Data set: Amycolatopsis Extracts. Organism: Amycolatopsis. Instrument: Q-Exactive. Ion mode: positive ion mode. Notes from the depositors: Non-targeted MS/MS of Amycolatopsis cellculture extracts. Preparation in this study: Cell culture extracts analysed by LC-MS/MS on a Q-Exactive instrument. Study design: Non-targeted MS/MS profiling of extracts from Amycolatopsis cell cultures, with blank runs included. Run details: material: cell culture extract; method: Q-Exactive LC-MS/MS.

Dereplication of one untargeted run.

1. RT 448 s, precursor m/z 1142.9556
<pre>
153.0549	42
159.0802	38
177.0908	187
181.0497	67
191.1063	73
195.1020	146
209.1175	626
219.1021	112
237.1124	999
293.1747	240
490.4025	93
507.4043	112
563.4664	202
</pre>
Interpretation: Not annotated.

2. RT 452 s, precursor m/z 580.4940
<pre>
111.0441	32
153.0548	71 [C8H9O3+]
181.0496	71 [C9H9O4+]
191.1068	61 [C12H15O2+]
209.1174	872 [C12H17O3+]
219.1018	37
237.1123	999 [C13H17O4+]
265.1796	26
293.1744	238 [C17H25O4+]
507.4046	108 [C31H55O5+ (C4H11N lost)]
563.4675	66 [C35H63O5+ (NH3 lost)]
</pre>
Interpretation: Likely formula C35H62O5 ([M+NH4]+, ion C35H66NO5+).

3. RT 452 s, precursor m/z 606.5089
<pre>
111.0442	29
153.0548	65 [C8H9O3+]
181.0498	61 [C9H9O4+]
191.1069	50 [C12H15O2+]
209.1175	833 [C12H17O3+]
219.1021	33
237.1124	999 [C13H17O4+]
265.1797	24
293.1745	276 [C17H25O4+]
447.3472	22
507.4051	123 [C31H55O5+ (C6H13N lost)]
563.4674	108 [C35H63O5+ (C2H5N lost)]
</pre>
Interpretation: Best ion formula, uncertain: C37H68NO5+.

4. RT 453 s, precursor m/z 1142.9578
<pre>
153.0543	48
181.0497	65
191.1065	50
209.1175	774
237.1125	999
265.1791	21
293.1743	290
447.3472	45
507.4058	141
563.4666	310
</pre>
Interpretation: No confident match or formula.

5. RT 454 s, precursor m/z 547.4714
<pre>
133.1013	919 [C10H13+]
147.1169	234 [C11H15+]
161.0964	231 [C11H13O+]
175.1119	455 [C12H15O+]
179.1068	260 [C11H15O2+]
193.1228	231 [C12H17O2+]
203.1068	249 [C13H15O2+]
203.1796	235 [C15H23+]
221.1174	538 [C13H17O3+]
231.1745	276 [C16H23O+]
249.1850	792 [C16H25O2+]
277.1796	781 [C17H25O3+]
529.4619	999 [C35H61O3+ (H2O lost)]
547.4700	399 [C35H63O4+ precursor]
</pre>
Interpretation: Ion formula C35H63O4+; adduct and structure open.

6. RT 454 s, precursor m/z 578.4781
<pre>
119.0857	20
179.1068	83 [C11H15O2+]
207.1018	123 [C12H15O3+]
207.1371	24
225.1124	48 [C12H17O4+]
263.1641	495 [C16H23O3+]
281.1744	67 [C16H25O4+]
309.1691	23
533.4569	999 [C34H61O4+ (CH3NO lost)]
561.4518	215 [C35H61O5+ (NH3 lost)]
</pre>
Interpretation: Likely formula C35H60O5 ([M+NH4]+, ion C35H64NO5+).

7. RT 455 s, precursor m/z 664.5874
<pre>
107.0858	562 [C8H11+]
121.1013	430 [C9H13+]
149.0961	581 [C10H13O+]
163.1119	468 [C11H15O+]
167.1070	335 [C10H15O2+]
219.1749	300 [C15H23O+]
254.2845	288 [C17H36N+]
265.1794	999 [C16H25O3+]
309.2777	815 [C20H37O2+]
311.2941	754 [C20H39O2+]
349.2380	443 [C21H33O4+]
517.4620	512 [C34H61O3+]
573.5264	295 [C38H69O3+ (C3H9NO2 lost)]
619.5289	318 [C39H71O5+ (C2H7N lost)]
</pre>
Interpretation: Formula only (level 4): ion C41H78NO5+; adduct uncertain.

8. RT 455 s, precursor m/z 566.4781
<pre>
83.0494	166 [C5H7O+]
107.0858	55 [C8H11+]
121.1014	117 [C9H13+]
123.0806	34
133.1013	62 [C10H13+]
135.0805	61 [C9H11O+]
149.0964	221 [C10H13O+]
167.1069	191 [C10H15O2+]
177.0913	153 [C11H13O2+]
195.1018	999 [C11H15O3+]
213.1125	135 [C11H17O4+]
419.3893	39
449.3997	30
465.3940	127 [C29H53O4+]
</pre>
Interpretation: Best ion formula, uncertain: C34H64NO5+.

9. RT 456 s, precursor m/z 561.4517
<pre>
165.0912	30 [C10H13O2+]
179.1069	94 [C11H15O2+]
189.0911	30 [C12H13O2+]
207.1019	484 [C12H15O3+]
207.1374	108 [C13H19O2+]
221.1175	84 [C13H17O3+]
225.1125	34 [C12H17O4+]
235.0966	45 [C13H15O4+]
249.1486	28 [C15H21O3+]
263.1643	34 [C16H23O3+]
291.1588	34 [C17H23O4+]
309.1693	86 [C17H25O5+]
533.4567	83 [C34H61O4+ (CO lost)]
561.4520	999 [C35H61O5+ precursor]
</pre>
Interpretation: The ion is best explained as C35H61O5+. May be an in-source fragment of 6.

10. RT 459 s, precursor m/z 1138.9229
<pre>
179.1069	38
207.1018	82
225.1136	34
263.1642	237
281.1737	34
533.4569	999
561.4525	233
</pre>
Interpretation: No annotation.

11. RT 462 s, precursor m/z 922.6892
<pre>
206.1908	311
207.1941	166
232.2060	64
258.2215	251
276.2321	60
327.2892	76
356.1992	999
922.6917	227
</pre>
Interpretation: Not annotated.

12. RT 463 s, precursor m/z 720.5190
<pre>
81.0701	99 [C6H9+]
83.0858	100 [C6H11+]
93.0700	29
95.0857	120 [C7H11+]
97.1013	76 [C7H13+]
109.1013	58 [C8H13+]
111.1169	36
121.1013	70 [C9H13+]
135.1170	69 [C10H15+]
149.1329	39
251.2369	55 [C17H31O+]
325.2737	90 [C20H37O3+]
329.2688	46 [C19H37O4+]
579.4983	999 [C36H67O5+]
</pre>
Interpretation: Ion formula C38H75NO9P+; adduct and structure open. Likely class: Glycerophospholipids.
